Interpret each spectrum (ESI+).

{"spectrumId": "F1", "precursor": 295.1290, "chargeState": "1+", "ions": [[107.0856,3,"C8H11+"],[109.0652,4,"C7H9O+"],[120.0811,14,"C8H10N+"],[123.0796,3,"C8H11O+"],[124.0758,3,"C7H10NO+"],[133.1009,3,"C10H13+"],[161.0965,3,"C11H13O+"],[231.1124,6,"C13H15N2O2+ (CH2O2 + H2O lost)"],[231.1381,3],[232.0971,7,"C13H14NO3+ (CH5NO2 lost)"],[233.1301,7],[234.1131,4,"C13H16NO3+ (CH3NO2 lost)"],[235.1099,3],[249.1250,9],[250.1072,3,"C13H16NO4+ (CH3NO lost)"],[259.1067,5],[260.0922,4,"C14H14NO4+ (H2O + NH3 lost)"],[277.0822,6],[277.1184,32,"C14H17N2O4+ (H2O lost)"],[277.1491,4],[278.1049,8],[295.1297,100,"precursor"]]}
Call: Composition C14H19N2O5+; not identified further. Estimated probability 1.00. Retention time: 1.6 min.

{"spectrumId": "F2", "precursor": 323.1241, "chargeState": "1+", "ions": [[99.0441,4,"C5H7O2+"],[123.0805,4,"C8H11O+"],[130.0864,6,"C6H12NO2+"],[132.0656,4,"C5H10NO3+"],[143.0856,4,"C11H11+"],[160.0609,14,"C6H10NO4+"],[173.0965,4,"C12H13O+"],[189.0913,5,"C12H13O2+"],[217.1223,4,"C14H17O2+"],[259.1066,7],[260.0908,4],[261.1245,4,"C14H17N2O3+ (CH2O3 lost)"],[262.1080,4,"C14H16NO4+ (CH3NO2 lost)"],[277.1184,18,"C14H17N2O4+ (CH2O2 lost)"],[278.1035,4,"C14H16NO5+ (CH3NO lost)"],[287.1041,8],[305.0767,4],[305.1136,35,"C15H17N2O5+ (H2O lost)"],[305.1485,7],[306.0961,8],[306.1394,5],[323.1247,100,"precursor"]]}
Call: Composition C15H19N2O6+; not identified further. Estimated probability 1.00. Retention time: 1.6 min.

{"spectrumId": "F3", "precursor": 281.1136, "chargeState": "1+", "ions": [[93.0699,6,"C7H9+"],[109.0650,6,"C7H9O+"],[120.0811,14,"C8H10N+"],[121.0842,15],[123.0802,5,"C8H11O+"],[149.0961,5,"C10H13O+"],[161.0963,6,"C11H13O+"],[175.0755,5,"C11H11O2+"],[175.1115,6,"C12H15O+"],[189.0907,6,"C12H13O2+ (CH4N2O3 lost)"],[203.1072,5],[218.0818,7,"C12H12NO3+ (CH5NO2 lost)"],[219.1134,8,"C12H15N2O2+ (CH2O3 lost)"],[235.1087,11,"C12H15N2O3+ (CH2O2 lost)"],[236.0925,6,"C12H14NO4+ (CH3NO lost)"],[237.1236,6,"C12H17N2O3+ (CO2 lost)"],[245.1285,21],[263.1031,36,"C13H15N2O4+ (H2O lost)"],[263.1386,30],[264.0851,9],[264.1241,10],[281.1143,100,"precursor"]]}
Call: Composition C13H17N2O5+; not identified further. Estimated probability 0.99. Retention time: 1.6 min.

{"spectrumId": "F4", "precursor": 307.1291, "chargeState": "1+", "ions": [[110.0605,3,"C6H8NO+"],[131.0856,2,"C10H11+"],[133.1015,2,"C10H13+"],[140.1433,8],[151.0757,8,"C9H11O2+"],[152.0715,3,"C8H10NO2+"],[157.1706,4],[161.0966,2,"C11H13O+"],[168.0663,4,"C8H10NO3+"],[173.0971,3,"C12H13O+"],[173.1329,3,"C13H17+"],[202.1082,5,"C9H16NO4+"],[244.0964,3,"C14H14NO3+ (CH5NO2 lost)"],[244.1192,4],[245.1299,4],[261.1237,6,"C14H17N2O3+ (CH2O2 lost)"],[262.1292,5],[289.0816,5],[289.1190,16,"C15H17N2O4+ (H2O lost)"],[289.1529,3],[290.1047,4],[307.1308,100,"precursor"]]}
Call: Composition C15H19N2O5+; not identified further. Estimated probability 1.00. Retention time: 1.6 min.

{"spectrumId": "F5", "precursor": 192.1384, "chargeState": "1+", "ions": [[91.0540,2],[100.0758,5,"C5H10NO+ (C7H8 lost)"],[105.0699,3,"C8H9+ (C4H9NO lost)"],[109.0649,3],[111.0445,2],[119.0493,81,"C8H7O+ (C4H11N lost)"],[129.0547,2],[133.0650,12,"C9H9O+ (C3H9N lost)"],[157.0866,2],[174.0913,2],[192.1385,100,"precursor"]]}
Call: Composition C12H18NO+; not identified further. Class: Benzene and substituted derivatives. Estimated probability 1.00. Retention time: 1.7 min.

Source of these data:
Source given for the study: environmental samples
Acquired on: Q Exactive
Study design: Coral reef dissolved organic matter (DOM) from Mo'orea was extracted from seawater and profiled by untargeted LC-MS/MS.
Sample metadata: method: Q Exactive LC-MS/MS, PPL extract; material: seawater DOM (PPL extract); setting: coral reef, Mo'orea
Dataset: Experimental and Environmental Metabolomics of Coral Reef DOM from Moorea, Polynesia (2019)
